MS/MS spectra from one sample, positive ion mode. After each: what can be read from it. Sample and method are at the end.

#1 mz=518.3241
[184.0735,100.0] [C5H15NO4P+] | [104.1071,65.6] [C5H14NO+] | [518.3239,25.1] [C26H49NO7P+ precursor] | [86.0965,23.2] [C5H12N+] | [124.9999,19.2] [C2H6O4P+] | [500.3136,6.4] [C26H47NO6P+ (loss of H2O)] | [185.0765,5.6] | [71.0729,4.2]
Assignment: [M+H]+ of LPC 18:3, C26H48NO7P (rule-based lipid annotation). RT = 1010 s

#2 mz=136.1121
[136.1123,100.0] [C9H14N+ precursor] | [121.0885,18.3] [C8H11N+•] | [120.0808,10.7] [C8H10N+ (loss of CH4)] | [77.0389,8.1] [C6H5+ (loss of C3H9N)] | [79.0545,7.1] [C6H7+ (loss of C3H7N)] | [134.0963,7.1] | [122.0847,5.1]
Assignment: The ion is C9H14N+. RT = 1542 s

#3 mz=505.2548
[505.2547,100.0] [C22H43NaO9P+ precursor] | [195.0035,99.2] [C3H9NaO6P+] | [176.9930,32.5] [C3H7NaO5P+] | [311.2583,29.6] [C19H35O3+] | [413.2070,13.4] [C19H35NaO6P+ (loss of C3H8O3)] | [487.2439,9.5] [C22H41NaO8P+ (loss of H2O)] | [312.2628,6.8] | [269.0407,6.5] [C6H15NaO8P+] | [351.2512,5.4] [C19H36NaO4+] | [431.2190,4.6]
Assignment: [M+Na]+ of LPG 16:1, C22H43O9P. RT = 1036 s

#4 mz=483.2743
[311.2595,100.0] [C19H35O3+] | [312.2631,19.7] | [98.9847,11.4] [H4O4P+] | [155.0110,7.1] [C3H8O5P+] | [81.0700,4.1] [C6H9+]
Assignment: Likely formula C22H43O9P ([M+H]+, ion C22H44O9P+). Class: Glycerophospholipids. RT = 969 s

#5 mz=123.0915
[123.0920,100.0] | [106.0651,14.4] [C7H8N+ (loss of NH3)] | [62.9291,14.2] | [79.0543,11.2] [C6H7+ (loss of CH4N2)] | [121.0891,10.2] | [77.0388,9.7] [C6H5+ (loss of CH6N2)] | [83.0604,8.1] [C4H7N2+ (loss of C3H4)] | [107.0734,7.7] [C7H9N+•] | [64.9272,6.8] | [82.0651,5.4] [C5H8N+ (loss of C2H3N)] | [120.0810,5.3] | [105.0452,4.3] | [80.0495,2.8] [C5H6N+ (loss of C2H5N)] | [92.0499,2.7] [C6H6N+ (loss of CH5N)] | [103.9561,2.4]
Assignment: The ion is C7H11N2+. RT = 1640 s

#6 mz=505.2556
[505.2559,100.0] [C22H43NaO9P+ precursor] | [195.0040,90.7] [C3H9NaO6P+] | [311.2594,32.3] [C19H35O3+] | [176.9933,27.6] [C3H7NaO5P+] | [413.2084,12.3] | [351.2521,7.3] | [269.0420,6.9] | [312.2629,6.7] | [487.2456,5.3] [C22H41NaO8P+ (loss of H2O)] | [431.2197,4.4] | [69.0701,3.6] [C5H9+]
Assignment: [M+Na]+ of LPG 16:1, C22H43O9P. RT = 969 s

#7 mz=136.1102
[136.1122,100.0] [C9H14N+ precursor] | [121.0887,16.6] [C8H11N+•] | [120.0812,15.3] [C8H10N+ (loss of CH4)] | [134.0961,7.9] | [106.0651,5.2] [C7H8N+ (loss of C2H6)]
Assignment: The ion is C9H14N+. RT = 1521 s

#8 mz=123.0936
[123.0922,100.0] | [83.0607,9.4] [C4H7N2+ (loss of C3H4)] | [79.0544,8.2] [C6H7+ (loss of CH4N2)] | [62.9292,8.1] | [77.0386,6.8] [C6H5+ (loss of CH6N2)] | [106.0658,5.8] [C7H8N+ (loss of NH3)] | [64.9273,4.9] | [82.0651,3.9] [C5H8N+ (loss of C2H3N)] | [107.0730,3.8] [C7H9N+•] | [121.0881,2.7]
Assignment: The ion is C7H11N2+. RT = 1320 s

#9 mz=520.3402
[184.0741,100.0] [C5H15NO4P+] | [104.1074,65.9] [C5H14NO+] | [520.3406,29.8] [C26H51NO7P+ precursor] | [86.0965,19.6] [C5H12N+] | [125.0000,17.7] [C2H6O4P+] | [502.3307,6.1] [C26H49NO6P+ (loss of H2O)] | [258.1109,5.7] [C8H21NO6P+] | [185.0783,5.4]
Assignment: [M+H]+ of LPC 18:2, C26H50NO7P (rule-based lipid annotation). RT = 1121 s

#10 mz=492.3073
[184.0735,100.0] [C5H15NO4P+] | [104.1071,54.7] [C5H14NO+] | [492.3082,22.4] [C24H47NO7P+ precursor] | [86.0963,20.4] [C5H12N+] | [124.9999,15.4] [C2H6O4P+] | [474.2976,6.7] [C24H45NO6P+ (loss of H2O)] | [185.0763,5.2]
Assignment: Level 3: LPC 16:2 | C24H46NO7P | [M+H]+. RT = 957 s

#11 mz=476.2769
[335.2580,100.0] [C21H35O3+] | [336.2615,24.2] | [304.2628,11.8] [C20H34NO+] | [216.0630,9.6] [C5H15NO6P+] | [81.0699,7.5] [C6H9+] | [261.2211,7.4] [C18H29O+] | [67.0542,6.2] [C5H7+] | [93.0700,6.0] [C7H9+] | [98.9846,5.4] [H4O4P+] | [95.0858,4.7] [C7H11+] | [119.0854,4.4] [C9H11+] | [243.2104,4.0] [C18H27+] | [79.0547,4.0] [C6H7+]
Assignment: Level 3: LPE 18:3 | C23H42NO7P | [M+H]+. RT = 907 s

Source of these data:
Source: Pseudo-nitzschia multistriata
Mass spectrometer: Bruker Daltonics maXis series
Material: cell pellet endo-metabolites
Medium: artificial sea water
Data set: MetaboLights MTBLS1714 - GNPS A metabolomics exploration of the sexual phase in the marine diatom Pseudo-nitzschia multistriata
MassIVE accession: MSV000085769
